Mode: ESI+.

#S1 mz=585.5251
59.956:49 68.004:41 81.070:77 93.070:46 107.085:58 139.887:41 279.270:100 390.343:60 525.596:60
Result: Ion formula C39H69O3+; adduct and structure open. Another ion of the same compound would help confirm this. (p = 0.90).
Peak assignments: 81.070 C6H9+; 93.070 C7H9+; 107.085 C8H11+; 279.270 C19H35O+

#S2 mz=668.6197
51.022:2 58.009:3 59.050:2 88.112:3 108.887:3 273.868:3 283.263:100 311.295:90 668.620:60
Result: Best ion formula, uncertain: C41H82NO5+. (p = 0.72).
Peak assignments: 283.263 C18H35O2+; 311.295 C20H39O2+; 668.620 C41H82NO5+ (precursor)

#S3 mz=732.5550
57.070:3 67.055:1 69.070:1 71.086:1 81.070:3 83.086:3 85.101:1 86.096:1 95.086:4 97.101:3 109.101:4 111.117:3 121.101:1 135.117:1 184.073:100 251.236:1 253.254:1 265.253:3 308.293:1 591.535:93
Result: Ion formula C40H79NO8P+; adduct and structure open. Likely class: Glycerophospholipids. (p = 1.00).
Peak assignments: 184.073 C5H15NO4P+; 591.535 C38H71O4+

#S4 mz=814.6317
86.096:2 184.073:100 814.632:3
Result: Ion C46H89NO8P+, likely [M+H]+ of C46H88NO8P; structure open. Likely class: Glycerophospholipids. (p = 1.00).
Peak assignments: 184.073 C5H15NO4P+; 814.632 C46H89NO8P+ (precursor)

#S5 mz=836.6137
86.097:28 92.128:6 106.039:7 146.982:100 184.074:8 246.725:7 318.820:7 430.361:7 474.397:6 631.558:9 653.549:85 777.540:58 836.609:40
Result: [M+Na]+ of PC 38:2, C46H88NO8P. Another ion of the same compound would help confirm this. (p = 0.92).
Peak assignments: 86.097 C5H12N+; 146.982 C2H5NaO4P+; 777.540 C43H79NaO8P+; 836.609 C46H88NNaO8P+ (precursor)

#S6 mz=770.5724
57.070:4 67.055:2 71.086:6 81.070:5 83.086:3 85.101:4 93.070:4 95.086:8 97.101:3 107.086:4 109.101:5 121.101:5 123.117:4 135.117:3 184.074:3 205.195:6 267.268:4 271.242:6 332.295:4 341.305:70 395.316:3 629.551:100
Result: phosphatidylethanolamine; PE 38:3; C43H80NO8P; [M+H]+.
Peak assignments: 57.070 C4H9+; 71.086 C5H11+; 81.070 C6H9+; 93.070 C7H9+; 95.086 C7H11+; 109.101 C8H13+; 121.101 C9H13+; 123.117 C9H15+; 205.195 C15H25+; 271.242 C20H31+; 332.295 C22H38NO+; 341.305 C21H41O3+; 629.551 C41H73O4+

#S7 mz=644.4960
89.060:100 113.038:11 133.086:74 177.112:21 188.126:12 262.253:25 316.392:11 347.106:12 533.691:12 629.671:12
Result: Ion formula C32H70NO11+; adduct and structure open. Likely class: Organooxygen compounds. (p = 0.99).
Peak assignments: 89.060 C4H9O2+; 113.038 C9H5+; 133.086 C6H13O3+; 177.112 C8H17O4+; 262.253 C18H32N+

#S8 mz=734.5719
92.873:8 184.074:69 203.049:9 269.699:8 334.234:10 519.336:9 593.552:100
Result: Ion formula C40H81NO8P+; adduct and structure open. Likely class: Glycerophospholipids. (p = 0.95).
Peak assignments: 184.074 C5H15NO4P+; 593.552 C38H73O4+

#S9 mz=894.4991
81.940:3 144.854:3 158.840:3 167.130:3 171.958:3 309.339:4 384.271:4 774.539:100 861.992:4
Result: Unknown.

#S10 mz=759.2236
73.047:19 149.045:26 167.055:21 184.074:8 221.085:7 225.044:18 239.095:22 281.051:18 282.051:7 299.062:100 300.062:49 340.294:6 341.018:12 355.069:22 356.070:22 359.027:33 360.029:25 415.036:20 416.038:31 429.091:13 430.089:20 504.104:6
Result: Unassigned.

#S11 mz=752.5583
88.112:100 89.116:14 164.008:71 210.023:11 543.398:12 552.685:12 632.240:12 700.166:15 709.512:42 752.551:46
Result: [M+Na]+ of PE O-36:2, C41H80NO7P. Another ion of the same compound would help confirm this. (p = 0.93).
Peak assignments: 88.112 C5H14N+; 164.008 C2H8NNaO4P+; 752.551 C41H80NNaO7P+ (precursor)

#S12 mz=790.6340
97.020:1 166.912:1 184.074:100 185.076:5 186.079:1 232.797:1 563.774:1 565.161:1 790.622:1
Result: Fragments are those of a phosphatidylcholine. Mass fits PC 36:0, C44H88NO8P, as [M+H]+.
Peak assignments: 184.074 C5H15NO4P+

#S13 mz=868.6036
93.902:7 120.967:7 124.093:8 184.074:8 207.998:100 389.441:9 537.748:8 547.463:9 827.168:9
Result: [M+Na]+ of PS 40:1, C46H88NO10P. Another ion of the same compound would help confirm this. (p = 0.92).
Peak assignments: 207.998 C3H8NNaO6P+

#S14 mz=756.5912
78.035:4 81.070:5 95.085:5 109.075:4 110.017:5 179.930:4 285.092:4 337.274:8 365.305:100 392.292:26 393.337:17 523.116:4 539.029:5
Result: Ion formula C43H83NO7P+; adduct and structure open. Likely class: Glycerophospholipids. (p = 0.99).
Peak assignments: 81.070 C6H9+; 95.085 C7H11+; 337.274 C21H37O3+; 365.305 C23H41O3+; 392.292 C20H43NO4P+; 393.337 C25H45O3+

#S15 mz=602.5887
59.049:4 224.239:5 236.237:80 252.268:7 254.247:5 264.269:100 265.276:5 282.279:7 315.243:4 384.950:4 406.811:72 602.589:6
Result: Cer 40:2;O2, C40H77NO3, [M+H-H2O]+; ceramide by its class-specific fragments. Only the total of carbons and double bonds is known.
Peak assignments: 59.049 C3H7O+; 224.239 C15H30N+; 236.237 C16H30N+; 252.268 C17H34N+; 254.247 C16H32NO+; 264.269 C18H34N+; 282.279 C18H36NO+; 602.589 C40H76NO2+ (precursor)

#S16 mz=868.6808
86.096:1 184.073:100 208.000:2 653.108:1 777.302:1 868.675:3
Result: Level 3: PC 42:3 | C50H94NO8P | [M+H]+. Sum composition; the individual chains are not resolved.
Peak assignments: 184.073 C5H15NO4P+; 868.675 C50H95NO8P+ (precursor)

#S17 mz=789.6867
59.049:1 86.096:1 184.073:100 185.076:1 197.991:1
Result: Fragments are those of a sphingomyelin. Mass fits SM 40:0;O2, C45H93N2O6P, as [M+H]+. Only the total of carbons and double bonds is known.
Peak assignments: 184.073 C5H15NO4P+

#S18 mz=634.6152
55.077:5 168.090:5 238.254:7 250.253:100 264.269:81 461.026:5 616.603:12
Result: Ion C41H80NO3+, likely [M+H]+ of C41H79NO3; structure open. Likely class: Sphingolipids. (p = 0.97).
Peak assignments: 238.254 C16H32N+; 250.253 C17H32N+; 264.269 C18H34N+; 616.603 C41H78NO2+

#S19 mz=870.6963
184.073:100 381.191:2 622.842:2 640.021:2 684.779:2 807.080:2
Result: [M+H]+ of PC 42:2, C50H96NO8P (rule-based lipid annotation).
Peak assignments: 184.073 C5H15NO4P+

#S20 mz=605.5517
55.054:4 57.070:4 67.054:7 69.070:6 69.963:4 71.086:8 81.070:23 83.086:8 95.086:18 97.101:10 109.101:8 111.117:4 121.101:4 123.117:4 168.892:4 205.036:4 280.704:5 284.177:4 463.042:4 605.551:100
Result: Ion C39H73O4+, likely [M+H-H2O]+ of C39H74O5; structure open. Likely class: Glycerolipids. (p = 0.96).
Peak assignments: 55.054 C4H7+; 57.070 C4H9+; 67.054 C5H7+; 69.070 C5H9+; 71.086 C5H11+; 81.070 C6H9+; 83.086 C6H11+; 95.086 C7H11+; 97.101 C7H13+; 109.101 C8H13+; 111.117 C8H15+; 121.101 C9H13+; 123.117 C9H15+; 605.551 C39H73O4+ (precursor)

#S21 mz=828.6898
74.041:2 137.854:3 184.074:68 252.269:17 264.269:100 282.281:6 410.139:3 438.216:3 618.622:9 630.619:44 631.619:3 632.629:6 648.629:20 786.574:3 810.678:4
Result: Lipid HexCer 42:1;O3 (C48H93NO9, [M+H]+), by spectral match. Only the total of carbons and double bonds is known. Class: hexosylceramide.
Peak assignments: 184.074 C9H12O4+•; 252.269 C17H34N+; 264.269 C18H34N+; 630.619 C42H80NO2+

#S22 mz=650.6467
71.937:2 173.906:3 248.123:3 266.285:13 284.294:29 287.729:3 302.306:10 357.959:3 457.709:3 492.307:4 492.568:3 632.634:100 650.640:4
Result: Ion formula C42H84NO3+; adduct and structure open. Likely class: Sphingolipids. (p = 1.00).
Peak assignments: 266.285 C18H36N+; 284.294 C18H38NO+; 302.306 C18H40NO2+; 632.634 C42H82NO2+; 650.640 C42H84NO3+ (precursor)

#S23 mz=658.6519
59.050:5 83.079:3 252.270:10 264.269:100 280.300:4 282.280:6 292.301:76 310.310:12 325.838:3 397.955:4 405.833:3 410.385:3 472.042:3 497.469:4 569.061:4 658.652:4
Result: Ion formula C44H84NO2+; adduct and structure open. Likely class: Sphingolipids. (p = 1.00).
Peak assignments: 59.050 C3H7O+; 264.269 C18H34N+; 280.300 C19H38N+; 282.280 C18H36NO+; 292.301 C20H38N+; 310.310 C20H40NO+; 658.652 C44H84NO2+ (precursor)

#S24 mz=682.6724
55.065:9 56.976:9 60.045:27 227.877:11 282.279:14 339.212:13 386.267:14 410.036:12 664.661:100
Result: Ion C43H88NO4+, likely [M+H]+ of C43H87NO4; structure open. Likely class: Sphingolipids. (p = 0.95).
Peak assignments: 60.045 C2H6NO+; 282.279 C18H36NO+; 664.661 C43H86NO3+

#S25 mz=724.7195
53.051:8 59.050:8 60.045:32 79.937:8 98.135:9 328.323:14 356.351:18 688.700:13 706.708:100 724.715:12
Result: Ion C46H94NO4+, likely [M+H]+ of C46H93NO4; structure open. Likely class: Sphingolipids. (p = 0.98).
Peak assignments: 59.050 C3H7O+; 60.045 C2H6NO+; 356.351 C22H46NO2+; 688.700 C46H90NO2+; 706.708 C46H92NO3+; 724.715 C46H94NO4+ (precursor)

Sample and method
Species: Homo sapiens
Instrument: Thermo Q Exactive Orbitrap
Study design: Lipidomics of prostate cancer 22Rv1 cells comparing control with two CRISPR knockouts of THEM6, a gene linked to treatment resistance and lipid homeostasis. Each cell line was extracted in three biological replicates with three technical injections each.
This injection: genotype: wild type control; strain: 22Rv1; material: prostate cancer cells; extract: butanol-methanol 1:1; condition: 22rv1_CTL
Data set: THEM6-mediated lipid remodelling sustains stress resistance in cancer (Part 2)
